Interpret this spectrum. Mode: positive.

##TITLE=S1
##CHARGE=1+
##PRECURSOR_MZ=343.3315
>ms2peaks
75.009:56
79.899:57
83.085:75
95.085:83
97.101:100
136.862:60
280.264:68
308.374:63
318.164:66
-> The ion is C20H43N2O2+. RT = 5.5 min CE 30.
Peak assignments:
  83.085: C6H11+
  95.085: C7H11+
  97.101: C7H13+
  280.264: C18H34NO+ (loss of C2H9NO)

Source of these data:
Sample origin: Mus musculus
Mass spectrometer: Thermo Q Exactive Orbitrap
Material: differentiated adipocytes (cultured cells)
Dose: 100 uM
Time: 96 h
Treatment: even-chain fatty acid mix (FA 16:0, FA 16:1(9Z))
Strain: 3T3-L1
Genotype: wild type
Dataset: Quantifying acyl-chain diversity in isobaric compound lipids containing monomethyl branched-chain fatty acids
